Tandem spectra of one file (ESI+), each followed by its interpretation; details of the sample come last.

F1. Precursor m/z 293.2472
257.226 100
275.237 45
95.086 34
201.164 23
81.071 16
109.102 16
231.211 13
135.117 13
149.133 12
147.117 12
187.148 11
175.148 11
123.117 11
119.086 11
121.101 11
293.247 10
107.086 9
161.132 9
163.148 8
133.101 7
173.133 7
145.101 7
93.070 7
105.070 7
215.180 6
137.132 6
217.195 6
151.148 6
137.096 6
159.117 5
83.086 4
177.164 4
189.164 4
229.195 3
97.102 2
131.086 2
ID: Ion C19H33O2+, likely [M+H]+ of C19H32O2; structure open. RT = 10.8 min.
Peaks:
- 81.071 C6H9+
- 83.086 C6H11+
- 93.070 C7H9+
- 95.086 C7H11+
- 105.070 C8H9+
- 107.086 C8H11+
- 109.102 C8H13+
- 119.086 C9H11+
- 121.101 C9H13+
- 123.117 C9H15+
- 133.101 C10H13+
- 135.117 C10H15+
- 137.096 C9H13O+
- 137.132 C10H17+
- 145.101 C11H13+
- 147.117 C11H15+
- 149.133 C11H17+
- 151.148 C11H19+
- 159.117 C12H15+
- 161.132 C12H17+
- 163.148 C12H19+
- 175.148 C13H19+
- 177.164 C13H21+
- 215.180 C16H23+
- 217.195 C16H25+
- 231.211 C17H27+
- 257.226 C19H29+
- 275.237 C19H31O+
- 293.247 C19H33O2+ precursor

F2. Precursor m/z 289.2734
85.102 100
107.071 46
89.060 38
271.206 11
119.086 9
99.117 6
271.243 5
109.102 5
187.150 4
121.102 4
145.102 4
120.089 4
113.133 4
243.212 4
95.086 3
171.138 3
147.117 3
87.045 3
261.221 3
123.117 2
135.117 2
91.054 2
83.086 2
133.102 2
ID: Ion C17H37O3+, likely [M+H]+ of C17H36O3; structure open. RT = 10.9 min.
Peaks:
- 85.102 C6H13+
- 99.117 C7H15+
- 107.071 C4H11O3+
- 109.102 C8H13+

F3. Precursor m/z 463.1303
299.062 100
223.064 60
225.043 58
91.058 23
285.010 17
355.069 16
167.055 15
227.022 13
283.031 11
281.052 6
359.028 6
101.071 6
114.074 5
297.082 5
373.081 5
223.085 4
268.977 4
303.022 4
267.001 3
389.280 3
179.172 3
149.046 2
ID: The ion is C23H22F3N2O3S+. RT = 10.9 min.
Peaks:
- 91.058 C4H11S+
- 101.071 C4H9N2O+
- 297.082 C20H10FN2+
- 299.062 C16H13NO3S+•
- 355.069 C19H10F3N2O2+
- 373.081 C19H12F3N2O3+

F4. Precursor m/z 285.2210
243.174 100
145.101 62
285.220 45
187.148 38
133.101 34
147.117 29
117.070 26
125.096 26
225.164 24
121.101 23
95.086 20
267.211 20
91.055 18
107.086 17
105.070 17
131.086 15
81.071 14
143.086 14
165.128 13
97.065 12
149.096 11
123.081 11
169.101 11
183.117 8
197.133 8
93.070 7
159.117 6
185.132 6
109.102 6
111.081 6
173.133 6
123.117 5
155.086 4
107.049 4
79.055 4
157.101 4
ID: The ion is C20H29O+. Class: Prenol lipids. RT = 11.0 min.
Peaks:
- 79.055 C6H7+
- 81.071 C6H9+
- 91.055 C7H7+
- 93.070 C7H9+
- 95.086 C7H11+
- 97.065 C6H9O+
- 105.070 C8H9+
- 107.049 C7H7O+
- 107.086 C8H11+
- 109.102 C8H13+
- 111.081 C7H11O+
- 117.070 C9H9+
- 121.101 C9H13+
- 123.081 C8H11O+
- 123.117 C9H15+
- 125.096 C8H13O+
- 131.086 C10H11+
- 133.101 C10H13+
- 143.086 C11H11+
- 145.101 C11H13+
- 147.117 C11H15+
- 149.096 C10H13O+
- 155.086 C12H11+
- 157.101 C12H13+
- 159.117 C12H15+
- 165.128 C11H17O+
- 169.101 C13H13+
- 173.133 C13H17+
- 183.117 C14H15+
- 185.132 C14H17+
- 187.148 C14H19+
- 197.133 C15H17+
- 225.164 C17H21+
- 243.174 C17H23O+
- 267.211 C20H27+
- 285.220 C20H29O+ precursor

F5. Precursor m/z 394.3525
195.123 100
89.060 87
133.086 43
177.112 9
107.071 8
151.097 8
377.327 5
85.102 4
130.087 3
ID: Ion C21H48NO5+, likely [M+NH4]+ of C21H44O5; structure open. Class: Organooxygen compounds. RT = 11.1 min.
Peaks:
- 107.071 C4H11O3+
- 151.097 C6H15O4+
- 195.123 C8H19O5+
- 377.327 C21H45O5+
Candidates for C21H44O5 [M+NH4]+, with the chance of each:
- 2-[2-[2-(2-tridecoxyethoxy)ethoxy]ethoxy]ethanol, CCCCCCCCCCCCCOCCOCCOCCOCCO 13%
- 2-[2-[2-(2-tridecan-7-yloxyethoxy)ethoxy]ethoxy]ethanol, CCCCCCC(CCCCCC)OCCOCCOCCOCCO 6%
- CCCCCCCCCCCC(C)OCCOCCOCCOCCO (in silico) 4%
- other 77%

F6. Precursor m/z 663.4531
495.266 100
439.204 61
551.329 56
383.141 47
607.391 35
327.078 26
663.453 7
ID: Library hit: Tris(2,4-di-tert-butylphenyl)phosphate; C42H63O4P; [M+H]+; CC(C)(C)c1ccc(OP(=O)(Oc2ccc(C(C)(C)C)cc2C(C)(C)C)Oc2ccc(C(C)(C)C)cc2C(C)(C)C)c(C(C)(C)C)c1. Belongs to Organic acids and derivatives > Organic phosphoric acids and derivatives. RT = 11.1 min.
Peaks:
- 383.141 C22H24O4P+
- 439.204 C26H32O4P+
- 495.266 C30H40O4P+
- 551.329 C34H48O4P+
- 607.391 C38H56O4P+
- 663.453 C42H64O4P+ precursor

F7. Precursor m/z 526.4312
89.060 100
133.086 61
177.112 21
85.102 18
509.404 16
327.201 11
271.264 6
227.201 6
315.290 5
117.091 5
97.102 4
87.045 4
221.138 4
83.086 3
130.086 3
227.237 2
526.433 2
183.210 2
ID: Ion C27H60NO8+, likely [M+NH4]+ of C27H56O8; structure open. Class: Organooxygen compounds. RT = 11.1 min.
Peaks:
- 85.102 C6H13+
- 97.102 C7H13+
- 117.091 C6H13O2+
- 227.201 C14H27O2+
- 271.264 C17H35O2+
- 526.433 C27H60NO8+ precursor
Candidates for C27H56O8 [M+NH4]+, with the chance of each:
- CCCCCCCCCCCCCOCCOCCOCCOCCOCCOCCOCCO 19%
- CCCCCCCCCCCC(C)OCCOCCOCCOCCOCCOCCOCCO (in silico) 10%
- other 71%

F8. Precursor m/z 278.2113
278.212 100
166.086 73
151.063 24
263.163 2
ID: C17H27NO2, seen as [M+H]+; assigned to 2-Ethylhexyl 4-(dimethylamino)benzoate, CCCCC(CC)COC(=O)c1ccc(N(C)C)cc1. Class: Benzene and substituted derivatives. RT = 11.1 min.
Peaks:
- 151.063 C8H9NO2+•
- 166.086 C9H12NO2+ from *OC(=O)c1ccc(N(C)C)cc1
- 278.212 C17H28NO2+ precursor
Candidates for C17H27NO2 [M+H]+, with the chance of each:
- 2-Ethylhexyl 4-(dimethylamino)benzoate, CCCCC(CC)COC(=O)c1ccc(N(C)C)cc1 93%
- other 7%

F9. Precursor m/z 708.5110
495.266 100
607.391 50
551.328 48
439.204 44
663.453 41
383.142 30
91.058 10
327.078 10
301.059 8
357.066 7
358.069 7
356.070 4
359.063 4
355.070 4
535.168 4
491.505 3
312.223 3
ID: No annotation. RT = 11.2 min

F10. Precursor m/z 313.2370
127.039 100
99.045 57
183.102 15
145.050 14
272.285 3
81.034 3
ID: Ion C18H33O4+, likely [M+H]+ of C18H32O4; structure open. Class: Fatty Acyls. RT = 11.2 min.
Peaks:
- 99.045 C5H7O2+
- 127.039 C6H7O3+
- 145.050 C6H9O4+
- 183.102 C10H15O3+

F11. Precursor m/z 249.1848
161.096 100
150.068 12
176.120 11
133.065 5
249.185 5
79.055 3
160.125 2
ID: The ion is C16H25O2+. Class: Organooxygen compounds. May be an in-source fragment. RT = 11.4 min.
Peaks:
- 133.065 C9H9O+
- 150.068 C9H10O2+•
- 161.096 C11H13O+
- 176.120 C12H16O+•
- 249.185 C16H25O2+ precursor

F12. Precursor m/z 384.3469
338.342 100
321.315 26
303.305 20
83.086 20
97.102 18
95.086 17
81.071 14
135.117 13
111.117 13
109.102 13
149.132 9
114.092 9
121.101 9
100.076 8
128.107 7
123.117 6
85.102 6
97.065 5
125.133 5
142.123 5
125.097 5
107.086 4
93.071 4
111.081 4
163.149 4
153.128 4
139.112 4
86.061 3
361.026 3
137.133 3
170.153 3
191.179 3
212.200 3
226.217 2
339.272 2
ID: Ion C23H46NO3+, likely [M+H]+ of C23H45NO3; structure open. RT = 11.5 min.
Peaks:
- 81.071 C6H9+
- 83.086 C6H11+
- 85.102 C6H13+
- 93.071 C7H9+
- 95.086 C7H11+
- 97.065 C6H9O+
- 97.102 C7H13+
- 100.076 C5H10NO+
- 107.086 C8H11+
- 109.102 C8H13+
- 111.081 C7H11O+
- 111.117 C8H15+
- 114.092 C6H12NO+
- 121.101 C9H13+
- 123.117 C9H15+
- 125.097 C8H13O+
- 125.133 C9H17+
- 128.107 C7H14NO+
- 135.117 C10H15+
- 142.123 C8H16NO+
- 149.132 C11H17+
- 303.305 C22H39+
- 321.315 C22H41O+
- 338.342 C22H44NO+
Candidates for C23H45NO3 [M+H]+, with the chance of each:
- 23-amino-23-oxotricosanoic acid, NC(=O)CCCCCCCCCCCCCCCCCCCCCC(=O)O 31%
- other 69%

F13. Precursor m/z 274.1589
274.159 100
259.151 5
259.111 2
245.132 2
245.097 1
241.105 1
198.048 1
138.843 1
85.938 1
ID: Unknown. RT = 11.7 min

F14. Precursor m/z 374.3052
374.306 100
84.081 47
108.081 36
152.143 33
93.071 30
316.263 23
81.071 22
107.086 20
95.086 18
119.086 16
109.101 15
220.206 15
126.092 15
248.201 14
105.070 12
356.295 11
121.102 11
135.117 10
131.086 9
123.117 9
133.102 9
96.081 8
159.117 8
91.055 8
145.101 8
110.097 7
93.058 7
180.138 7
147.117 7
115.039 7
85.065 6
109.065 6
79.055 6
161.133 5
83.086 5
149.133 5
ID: The ion is C24H40NO2+. RT = 11.7 min.
Peaks:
- 79.055 C6H7+
- 81.071 C6H9+
- 83.086 C6H11+
- 84.081 C5H10N+
- 85.065 C5H9O+
- 91.055 C7H7+
- 93.058 C6H7N+•
- 93.071 C7H9+
- 95.086 C7H11+
- 96.081 C6H10N+
- 105.070 C8H9+
- 107.086 C8H11+
- 108.081 C7H10N+
- 109.065 C7H9O+
- 109.101 C8H13+
- 110.097 C7H12N+
- 119.086 C9H11+
- 121.102 C9H13+
- 123.117 C9H15+
- 126.092 C7H12NO+
- 131.086 C10H11+
- 133.102 C10H13+
- 135.117 C10H15+
- 145.101 C11H13+
- 147.117 C11H15+
- 149.133 C11H17+
- 152.143 C10H18N+
- 159.117 C12H15+
- 161.133 C12H17+
- 180.138 C11H18NO+
- 220.206 C15H26N+
- 248.201 C16H26NO+
- 316.263 C21H34NO+
- 356.295 C24H38NO+
- 374.306 C24H40NO2+ precursor

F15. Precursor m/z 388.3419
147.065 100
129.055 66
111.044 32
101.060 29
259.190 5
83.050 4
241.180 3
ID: The ion is C22H46NO4+. Class: Fatty Acyls. RT = 11.9 min.
Peaks:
- 101.060 C5H9O2+
- 111.044 C6H7O2+
- 129.055 C6H9O3+
- 147.065 C6H11O4+
- 259.190 C14H27O4+

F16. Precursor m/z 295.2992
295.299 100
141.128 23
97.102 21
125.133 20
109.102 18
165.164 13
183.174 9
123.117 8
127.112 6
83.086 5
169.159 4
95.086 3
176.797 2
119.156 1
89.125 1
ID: The ion is C20H39O+. RT = 12.0 min.
Peaks:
- 83.086 C6H11+
- 95.086 C7H11+
- 97.102 C7H13+
- 109.102 C8H13+
- 123.117 C9H15+
- 125.133 C9H17+
- 127.112 C8H15O+
- 141.128 C9H17O+
- 165.164 C12H21+
- 169.159 C11H21O+
- 183.174 C12H23O+
- 295.299 C20H39O+ precursor

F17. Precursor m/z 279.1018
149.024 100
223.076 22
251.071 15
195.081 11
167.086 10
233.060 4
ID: The ion is C18H15O3+. RT = 13.1 min.
Peaks:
- 149.024 C8H5O3+
- 167.086 C13H11+
- 195.081 C14H11O+
- 223.076 C15H11O2+
- 251.071 C16H11O3+

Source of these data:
Source given for the study: environmental samples
MS platform: Q Exactive
Setting: surface seawater, pier
Material: seawater dissolved organic matter
Method: acidic mobile phase
Study: 2D-DOM I
Tags: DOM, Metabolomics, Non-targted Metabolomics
